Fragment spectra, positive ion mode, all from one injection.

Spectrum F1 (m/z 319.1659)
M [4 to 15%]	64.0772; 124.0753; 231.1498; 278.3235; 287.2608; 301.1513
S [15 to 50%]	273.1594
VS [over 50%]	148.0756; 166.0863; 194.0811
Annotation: Likely formula C17H22N2O4 ([M+H]+, ion C17H23N2O4+). Confidence 0.95. Retention time: 3.5 min.
Annotated peaks: 124.0753 = C7H10NO+; 148.0756 = C9H10NO+; 166.0863 = C9H12NO2+; 194.0811 = C10H12NO3+; 231.1498 = C14H19N2O+ (C3H4O3 lost); 273.1594 = C16H21N2O2+ (CH2O2 lost)

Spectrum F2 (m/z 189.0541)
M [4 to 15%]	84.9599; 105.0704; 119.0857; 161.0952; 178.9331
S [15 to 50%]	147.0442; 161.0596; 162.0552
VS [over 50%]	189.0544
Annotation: Ion formula C11H9O3+; adduct and structure open. Confidence 0.99. Retention time: 3.3 min.
Annotated peaks: 105.0704 = C8H9+ (C3O3 lost); 147.0442 = C9H7O2+ (C2H2O lost); 161.0596 = C10H9O2+ (CO lost); 189.0544 = C11H9O3+ precursor

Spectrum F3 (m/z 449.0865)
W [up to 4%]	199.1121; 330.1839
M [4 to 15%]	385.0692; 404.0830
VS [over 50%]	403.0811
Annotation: Likely formula C24H16O9 ([M+H]+, ion C24H17O9+). Confidence 0.97. Retention time: 3.8 min.
Structure candidates for C24H16O9 [M+H]+, most likely first: 4% CC(C(=O)O)c1c(O)cc2c(c1C(=O)O)C1(OC(=O)c3ccccc31)c1ccc(O)cc1O2; 4% 11-O-Demethyl-6-deoxypradinone I, Cc1cc2c(c(O)c1C(=O)O)-c1c(cc3c(c1O)C(=O)c1cc(O)cc(O)c1C3=O)CC2O; 4% CC(C(=O)O)c1ccc2c(c1C(=O)O)C(=O)OC21c2ccc(O)cc2Oc2cc(O)ccc21; 88% other
Annotated peaks: 403.0811 = C23H15O7+ (CH2O2 lost)

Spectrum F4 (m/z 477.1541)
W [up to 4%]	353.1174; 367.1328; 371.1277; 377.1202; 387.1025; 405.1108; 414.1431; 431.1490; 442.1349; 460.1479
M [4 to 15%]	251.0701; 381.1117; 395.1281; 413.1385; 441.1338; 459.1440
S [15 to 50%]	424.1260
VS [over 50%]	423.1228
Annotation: Likely formula C27H24O8 ([M+H]+, ion C27H25O8+). Confidence 0.90. Retention time: 3.6 min.
Annotated peaks: 251.0701 = C16H11O3+; 381.1117 = C25H17O4+ (C2H8O4 lost); 395.1281 = C26H19O4+ (CH6O4 lost); 413.1385 = C26H21O5+ (CH2O2 + H2O lost); 423.1228 = C27H19O5+ (3 H2O lost); 441.1338 = C27H21O6+ (2 H2O lost); 459.1440 = C27H23O7+ (H2O lost)

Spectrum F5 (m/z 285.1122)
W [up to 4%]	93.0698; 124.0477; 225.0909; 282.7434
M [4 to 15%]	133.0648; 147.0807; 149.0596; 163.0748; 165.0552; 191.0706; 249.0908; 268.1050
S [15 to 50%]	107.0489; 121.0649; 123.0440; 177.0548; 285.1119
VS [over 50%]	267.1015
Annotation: Likely formula C17H16O4 ([M+H]+, ion C17H17O4+). Confidence 0.90. Retention time: 3.5 min.
Annotated peaks: 107.0489 = C7H7O+; 121.0649 = C8H9O+; 123.0440 = C7H7O2+; 133.0648 = C9H9O+; 147.0807 = C10H11O+; 149.0596 = C9H9O2+; 163.0748 = C10H11O2+; 165.0552 = C9H9O3+; 177.0548 = C10H9O3+; 191.0706 = C11H11O3+ (C6H6O lost); 249.0908 = C17H13O2+ (2 H2O lost); 267.1015 = C17H15O3+ (H2O lost); 285.1119 = C17H17O4+ precursor

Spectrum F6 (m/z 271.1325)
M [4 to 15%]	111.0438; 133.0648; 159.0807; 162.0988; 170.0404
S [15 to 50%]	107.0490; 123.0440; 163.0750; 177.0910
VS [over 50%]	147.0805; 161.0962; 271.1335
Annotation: Ion formula C17H19O3+; adduct and structure open. Confidence 1.00. Retention time: 3.5 min.
Annotated peaks: 107.0490 = C7H7O+; 111.0438 = C6H7O2+; 123.0440 = C7H7O2+; 133.0648 = C9H9O+; 147.0805 = C10H11O+; 159.0807 = C11H11O+; 161.0962 = C11H13O+; 163.0750 = C10H11O2+; 177.0910 = C11H13O2+ (C6H6O lost); 271.1335 = C17H19O3+ precursor

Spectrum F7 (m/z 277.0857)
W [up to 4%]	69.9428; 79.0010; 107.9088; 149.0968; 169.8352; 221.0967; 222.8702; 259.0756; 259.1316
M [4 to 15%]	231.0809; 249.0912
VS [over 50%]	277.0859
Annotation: Ion formula C18H13O3+; adduct and structure open. Confidence 0.99. Retention time: 3.4 min.
Structure candidates, most likely first: 15% Tanshinone I, Cc1coc2c1C(=O)C(=O)c1c-2ccc2c(C)cccc12 as [M+H]+; 3% 3,6-diphenylbenzene-1,2,4,5-tetrol, Oc1c(O)c(-c2ccccc2)c(O)c(O)c1-c1ccccc1 as [M+H-H2O]+; 82% other
Annotated peaks: 221.0967 = C16H13O+ (C2O2 lost); 231.0809 = C17H11O+ (CH2O2 lost); 249.0912 = C17H13O2+ (CO lost); 259.0756 = C18H11O2+ (H2O lost); 277.0859 = C18H13O3+ precursor

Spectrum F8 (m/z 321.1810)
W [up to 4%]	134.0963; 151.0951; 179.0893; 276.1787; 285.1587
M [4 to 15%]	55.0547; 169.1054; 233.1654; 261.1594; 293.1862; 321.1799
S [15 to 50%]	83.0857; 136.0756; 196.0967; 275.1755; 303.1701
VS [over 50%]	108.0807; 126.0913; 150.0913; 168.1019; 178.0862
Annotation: Likely formula C17H24N2O4 ([M+H]+, ion C17H25N2O4+). Confidence 0.92. Retention time: 3.7 min.
Annotated peaks: 55.0547 = C4H7+; 83.0857 = C6H11+; 108.0807 = C7H10N+; 126.0913 = C7H12NO+; 136.0756 = C8H10NO+; 150.0913 = C9H12NO+; 168.1019 = C9H14NO2+; 178.0862 = C10H12NO2+; 196.0967 = C10H14NO3+; 233.1654 = C14H21N2O+ (C3H4O3 lost); 261.1594 = C15H21N2O2+ (C2H4O2 lost); 275.1755 = C16H23N2O2+ (CH2O2 lost); 293.1862 = C16H25N2O3+ (CO lost); 303.1701 = C17H23N2O3+ (H2O lost); 321.1799 = C17H25N2O4+ precursor

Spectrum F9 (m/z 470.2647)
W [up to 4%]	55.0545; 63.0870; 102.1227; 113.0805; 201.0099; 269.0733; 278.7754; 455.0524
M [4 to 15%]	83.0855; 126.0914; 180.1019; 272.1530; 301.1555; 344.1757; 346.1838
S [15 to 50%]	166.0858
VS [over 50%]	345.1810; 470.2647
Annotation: Ion formula C26H36N3O5+; adduct and structure open. May be an in-source fragment. Confidence 0.93. Retention time: 3.7 min.
Annotated peaks: 83.0855 = C6H11+; 126.0914 = C7H12NO+; 166.0858 = C9H12NO2+; 180.1019 = C10H14NO2+; 301.1555 = C17H21N2O3+; 345.1810 = C19H25N2O4+; 470.2647 = C26H36N3O5+ precursor

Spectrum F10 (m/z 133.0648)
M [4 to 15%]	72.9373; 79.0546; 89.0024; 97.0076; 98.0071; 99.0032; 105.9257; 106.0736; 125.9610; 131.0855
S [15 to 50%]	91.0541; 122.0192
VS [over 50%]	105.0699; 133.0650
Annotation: Ion formula C9H9O+; adduct and structure open. Confidence 1.00. Retention time: 3.4 min.
Annotated peaks: 79.0546 = C6H7+ (C3H2O lost); 91.0541 = C7H7+ (C2H2O lost); 105.0699 = C8H9+ (CO lost); 133.0650 = C9H9O+ precursor

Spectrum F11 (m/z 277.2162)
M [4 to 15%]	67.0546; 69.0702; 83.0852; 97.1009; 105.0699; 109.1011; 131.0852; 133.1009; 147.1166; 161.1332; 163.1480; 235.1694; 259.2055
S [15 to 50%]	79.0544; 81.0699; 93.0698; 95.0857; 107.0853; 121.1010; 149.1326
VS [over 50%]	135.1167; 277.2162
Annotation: Ion formula C18H29O2+; adduct and structure open. Likely class: Fatty Acyls. Confidence 1.00. Retention time: 3.8 min.
Annotated peaks: 67.0546 = C5H7+; 69.0702 = C5H9+; 79.0544 = C6H7+; 81.0699 = C6H9+; 83.0852 = C6H11+; 93.0698 = C7H9+; 95.0857 = C7H11+; 97.1009 = C7H13+; 105.0699 = C8H9+; 107.0853 = C8H11+; 109.1011 = C8H13+; 121.1010 = C9H13+; 131.0852 = C10H11+; 133.1009 = C10H13+; 135.1167 = C10H15+; 147.1166 = C11H15+; 149.1326 = C11H17+; 161.1332 = C12H17+; 163.1480 = C12H19+; 235.1694 = C15H23O2+ (C3H6 lost); 259.2055 = C18H27O+ (H2O lost); 277.2162 = C18H29O2+ precursor

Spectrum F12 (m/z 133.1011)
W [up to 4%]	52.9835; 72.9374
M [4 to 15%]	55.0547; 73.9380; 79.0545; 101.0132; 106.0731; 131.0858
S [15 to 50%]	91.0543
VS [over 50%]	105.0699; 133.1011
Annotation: Ion formula C10H13+; adduct and structure open. Confidence 1.00. Retention time: 3.5 min.
Annotated peaks: 55.0547 = C4H7+ (C6H6 lost); 79.0545 = C6H7+ (C4H6 lost); 91.0543 = C7H7+ (C3H6 lost); 105.0699 = C8H9+ (C2H4 lost); 133.1011 = C10H13+ precursor

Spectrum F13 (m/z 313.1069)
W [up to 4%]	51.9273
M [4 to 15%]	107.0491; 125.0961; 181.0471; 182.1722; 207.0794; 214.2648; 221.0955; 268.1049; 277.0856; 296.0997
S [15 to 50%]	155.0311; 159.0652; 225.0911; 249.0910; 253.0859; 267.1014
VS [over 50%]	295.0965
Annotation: Likely formula C18H16O5 ([M+H]+, ion C18H17O5+). Confidence 0.87. Retention time: 3.5 min.
Annotated peaks: 107.0491 = C7H7O+; 159.0652 = C7H11O4+; 221.0955 = C16H13O+ (C2H4O4 lost); 225.0911 = C15H13O2+ (C3H4O3 lost); 249.0910 = C17H13O2+ (CH2O2 + H2O lost); 253.0859 = C16H13O3+ (C2H4O2 lost); 267.1014 = C17H15O3+ (CH2O2 lost); 277.0856 = C18H13O3+ (2 H2O lost); 295.0965 = C18H15O4+ (H2O lost)

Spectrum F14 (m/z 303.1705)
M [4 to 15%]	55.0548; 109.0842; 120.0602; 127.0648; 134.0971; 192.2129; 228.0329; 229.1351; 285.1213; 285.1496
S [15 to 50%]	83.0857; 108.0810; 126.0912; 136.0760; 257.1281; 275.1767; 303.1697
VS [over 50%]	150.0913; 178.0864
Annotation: Ion formula C17H23N2O3+; adduct and structure open. Confidence 0.99. Retention time: 3.7 min.
Annotated peaks: 55.0548 = C4H7+; 83.0857 = C6H11+; 108.0810 = C7H10N+; 126.0912 = C7H12NO+; 134.0971 = C9H12N+; 136.0760 = C8H10NO+; 150.0913 = C9H12NO+; 178.0864 = C10H12NO2+; 257.1281 = C15H17N2O2+ (C2H6O lost); 303.1697 = C17H23N2O3+ precursor

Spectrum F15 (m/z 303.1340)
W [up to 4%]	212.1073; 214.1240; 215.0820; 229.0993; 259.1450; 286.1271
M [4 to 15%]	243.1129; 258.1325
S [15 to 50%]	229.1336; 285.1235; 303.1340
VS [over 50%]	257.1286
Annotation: Ion formula C16H19N2O4+; adduct and structure open. Confidence 1.00. Retention time: 3.6 min.
Annotated peaks: 229.1336 = C14H17N2O+ (C2H2O3 lost); 243.1129 = C14H15N2O2+ (C2H4O2 lost); 257.1286 = C15H17N2O2+ (CH2O2 lost); 285.1235 = C16H17N2O3+ (H2O lost); 303.1340 = C16H19N2O4+ precursor

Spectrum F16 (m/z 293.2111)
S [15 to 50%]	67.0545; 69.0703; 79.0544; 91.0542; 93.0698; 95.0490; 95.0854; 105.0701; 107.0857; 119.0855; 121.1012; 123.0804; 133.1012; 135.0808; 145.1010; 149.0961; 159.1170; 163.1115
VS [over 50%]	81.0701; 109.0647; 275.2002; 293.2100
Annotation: Ion formula C18H29O3+; adduct and structure open. Likely class: Fatty Acyls. Confidence 1.00. Retention time: 3.5 min.
Annotated peaks: 67.0545 = C5H7+; 69.0703 = C5H9+; 79.0544 = C6H7+; 81.0701 = C6H9+; 91.0542 = C7H7+; 93.0698 = C7H9+; 95.0490 = C6H7O+; 95.0854 = C7H11+; 105.0701 = C8H9+; 107.0857 = C8H11+; 109.0647 = C7H9O+; 119.0855 = C9H11+; 121.1012 = C9H13+; 123.0804 = C8H11O+; 133.1012 = C10H13+; 135.0808 = C9H11O+; 145.1010 = C11H13+; 149.0961 = C10H13O+; 159.1170 = C12H15+; 163.1115 = C11H15O+; 275.2002 = C18H27O2+ (H2O lost); 293.2100 = C18H29O3+ precursor

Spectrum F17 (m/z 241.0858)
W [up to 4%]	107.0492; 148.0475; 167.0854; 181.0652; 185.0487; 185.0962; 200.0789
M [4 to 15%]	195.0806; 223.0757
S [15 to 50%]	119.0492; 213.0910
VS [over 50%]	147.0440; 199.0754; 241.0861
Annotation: Likely formula C15H12O3 ([M+H]+, ion C15H13O3+). Confidence 0.79. Retention time: 3.6 min.
Structure candidates for C15H12O3 [M+H]+, most likely first: 6% 2,3-bis(4-hydroxyphenyl)prop-2-enal, O=CC(=Cc1ccc(O)cc1)c1ccc(O)cc1; 3% 3,3-bis(4-hydroxyphenyl)prop-2-enal, O=CC=C(c1ccc(O)cc1)c1ccc(O)cc1; 3% 3-(4-hydroxyphenyl)-1H-isochromen-7-ol, Oc1ccc(C2=Cc3ccc(O)cc3CO2)cc1; 88% other
Annotated peaks: 119.0492 = C8H7O+; 147.0440 = C9H7O2+ (C6H6O lost); 195.0806 = C14H11O+ (CH2O2 lost); 199.0754 = C13H11O2+ (C2H2O lost); 213.0910 = C14H13O2+ (CO lost); 223.0757 = C15H11O2+ (H2O lost); 241.0861 = C15H13O3+ precursor

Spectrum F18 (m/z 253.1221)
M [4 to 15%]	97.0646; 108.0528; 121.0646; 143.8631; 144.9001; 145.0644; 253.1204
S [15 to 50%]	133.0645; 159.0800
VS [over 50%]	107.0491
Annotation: Ion formula C17H17O2+; adduct and structure open. Confidence 1.00. Retention time: 3.4 min.
Annotated peaks: 97.0646 = C6H9O+; 107.0491 = C7H7O+; 121.0646 = C8H9O+; 133.0645 = C9H9O+; 145.0644 = C10H9O+; 159.0800 = C11H11O+ (C6H6O lost); 253.1204 = C17H17O2+ precursor

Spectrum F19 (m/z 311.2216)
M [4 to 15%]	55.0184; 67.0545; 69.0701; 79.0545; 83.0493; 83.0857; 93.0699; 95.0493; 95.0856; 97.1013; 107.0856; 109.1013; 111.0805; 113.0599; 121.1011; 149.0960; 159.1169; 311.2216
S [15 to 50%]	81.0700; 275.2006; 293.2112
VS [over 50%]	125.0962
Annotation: Ion formula C18H31O4+; adduct and structure open. Likely class: Fatty Acyls. Confidence 1.00. Retention time: 3.6 min.
Annotated peaks: 55.0184 = C3H3O+; 67.0545 = C5H7+; 69.0701 = C5H9+; 79.0545 = C6H7+; 81.0700 = C6H9+; 83.0493 = C5H7O+; 83.0857 = C6H11+; 93.0699 = C7H9+; 95.0493 = C6H7O+; 95.0856 = C7H11+; 97.1013 = C7H13+; 107.0856 = C8H11+; 109.1013 = C8H13+; 111.0805 = C7H11O+; 113.0599 = C6H9O2+; 121.1011 = C9H13+; 125.0962 = C8H13O+; 149.0960 = C10H13O+; 159.1169 = C12H15+; 275.2006 = C18H27O2+ (2 H2O lost); 293.2112 = C18H29O3+ (H2O lost); 311.2216 = C18H31O4+ precursor

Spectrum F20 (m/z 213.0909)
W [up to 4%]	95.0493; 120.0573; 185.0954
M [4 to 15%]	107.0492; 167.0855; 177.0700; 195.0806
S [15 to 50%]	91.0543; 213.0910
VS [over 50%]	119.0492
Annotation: Ion formula C14H13O2+; adduct and structure open. Likely class: Stilbenes. Confidence 1.00. Retention time: 3.6 min.
Annotated peaks: 91.0543 = C7H7+; 107.0492 = C7H7O+; 119.0492 = C8H7O+ (C6H6O lost); 167.0855 = C13H11+ (CH2O2 lost); 177.0700 = C14H9+ (2 H2O lost); 195.0806 = C14H11O+ (H2O lost); 213.0910 = C14H13O2+ precursor

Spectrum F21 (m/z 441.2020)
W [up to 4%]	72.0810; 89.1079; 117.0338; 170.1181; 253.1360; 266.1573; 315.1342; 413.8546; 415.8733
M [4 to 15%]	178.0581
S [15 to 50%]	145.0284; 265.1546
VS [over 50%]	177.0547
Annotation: [M+H]+ of C24H28N2O6. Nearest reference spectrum Diferuloyl putrescine, COc1cc(C=CC(=O)NCCCCNC(=O)C=Cc2ccc(O)c(OC)c2)ccc1O; the fit is partial, so an isomer is as likely. (Phenols). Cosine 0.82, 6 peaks. Retention time: 3.7 min.
Annotated peaks: 117.0338 = C8H5O+; 145.0284 = C9H5O2+; 177.0547 = C10H9O3+; 265.1546 = C14H21N2O3+

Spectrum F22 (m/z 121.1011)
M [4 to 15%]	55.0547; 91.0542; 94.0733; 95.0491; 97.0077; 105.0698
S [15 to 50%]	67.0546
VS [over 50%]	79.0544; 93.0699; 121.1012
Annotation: Ion formula C9H13+; adduct and structure open. May be an in-source fragment. Confidence 1.00. Retention time: 3.7 min.
Annotated peaks: 55.0547 = C4H7+ (C5H6 lost); 67.0546 = C5H7+ (C4H6 lost); 79.0544 = C6H7+ (C3H6 lost); 91.0542 = C7H7+ (C2H6 lost); 93.0699 = C7H9+ (C2H4 lost); 105.0698 = C8H9+ (CH4 lost); 121.1012 = C9H13+ precursor

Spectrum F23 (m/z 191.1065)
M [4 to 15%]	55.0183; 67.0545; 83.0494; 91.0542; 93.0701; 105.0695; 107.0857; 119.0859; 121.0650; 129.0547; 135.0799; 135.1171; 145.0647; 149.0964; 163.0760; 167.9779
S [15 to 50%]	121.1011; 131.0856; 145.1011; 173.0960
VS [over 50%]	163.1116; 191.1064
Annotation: Ion formula C12H15O2+; adduct and structure open. Confidence 1.00. Retention time: 3.5 min.
Annotated peaks: 55.0183 = C3H3O+; 67.0545 = C5H7+; 83.0494 = C5H7O+; 91.0542 = C7H7+; 93.0701 = C7H9+ (C5H6O2 lost); 105.0695 = C8H9+ (C4H6O2 lost); 107.0857 = C8H11+ (C4H4O2 lost); 119.0859 = C9H11+ (C3H4O2 lost); 121.0650 = C8H9O+ (C4H6O lost); 121.1011 = C9H13+ (C3H2O2 lost); 131.0856 = C10H11+ (C2H4O2 lost); 135.0799 = C9H11O+ (C3H4O lost); 135.1171 = C10H15+ (C2O2 lost); 145.0647 = C10H9O+ (C2H6O lost); 145.1011 = C11H13+ (CH2O2 lost); 149.0964 = C10H13O+ (C2H2O lost); 163.0760 = C10H11O2+ (C2H4 lost); 163.1116 = C11H15O+ (CO lost); 173.0960 = C12H13O+ (H2O lost); 191.1064 = C12H15O2+ precursor

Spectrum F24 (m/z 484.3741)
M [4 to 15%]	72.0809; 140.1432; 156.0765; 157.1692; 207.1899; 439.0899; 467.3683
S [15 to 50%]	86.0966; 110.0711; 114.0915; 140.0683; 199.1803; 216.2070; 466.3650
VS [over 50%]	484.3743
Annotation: Ion formula probably C26H50N3O5+. Confidence 0.51. Retention time: 3.7 min.
Annotated peaks: 72.0809 = C4H10N+; 86.0966 = C5H12N+; 110.0711 = C5H8N3+; 114.0915 = C6H12NO+; 140.1432 = C9H18N+; 156.0765 = C6H10N3O2+; 157.1692 = C9H21N2+; 199.1803 = C11H23N2O+; 216.2070 = C11H26N3O+; 466.3650 = C26H48N3O4+ (H2O lost); 484.3743 = C26H50N3O5+ precursor

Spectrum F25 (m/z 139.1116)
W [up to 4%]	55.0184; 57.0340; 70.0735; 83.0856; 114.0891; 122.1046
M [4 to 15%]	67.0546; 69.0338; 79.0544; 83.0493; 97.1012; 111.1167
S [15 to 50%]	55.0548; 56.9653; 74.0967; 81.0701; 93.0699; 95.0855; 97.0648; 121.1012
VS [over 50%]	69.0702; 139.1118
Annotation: Ion formula C9H15O+; adduct and structure open. Confidence 1.00. Retention time: 3.7 min.
Annotated peaks: 55.0184 = C3H3O+ (C6H12 lost); 55.0548 = C4H7+ (C5H8O lost); 57.0340 = C3H5O+ (C6H10 lost); 67.0546 = C5H7+ (C4H8O lost); 69.0338 = C4H5O+ (C5H10 lost); 69.0702 = C5H9+ (C4H6O lost); 79.0544 = C6H7+ (C3H8O lost); 81.0701 = C6H9+ (C3H6O lost); 83.0493 = C5H7O+ (C4H8 lost); 83.0856 = C6H11+ (C3H4O lost); 93.0699 = C7H9+ (C2H6O lost); 95.0855 = C7H11+ (C2H4O lost); 97.0648 = C6H9O+ (C3H6 lost); 97.1012 = C7H13+ (C2H2O lost); 111.1167 = C8H15+ (CO lost); 121.1012 = C9H13+ (H2O lost); 139.1118 = C9H15O+ precursor

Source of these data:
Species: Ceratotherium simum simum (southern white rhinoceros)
Acquired on: Q Exactive
Study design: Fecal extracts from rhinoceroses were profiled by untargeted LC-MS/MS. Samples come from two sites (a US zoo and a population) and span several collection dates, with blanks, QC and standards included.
Latitude and longitude as deposited: 32.88 N, 117.23 W
Material: feces
Method: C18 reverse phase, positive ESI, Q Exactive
Setting: zoo
Sex: female
Health: healthy
Extract: methanol-water (1:1)
Title: SD Zoo - Rhino fecal samples 2019
Keywords: Rhino, fecal
Repository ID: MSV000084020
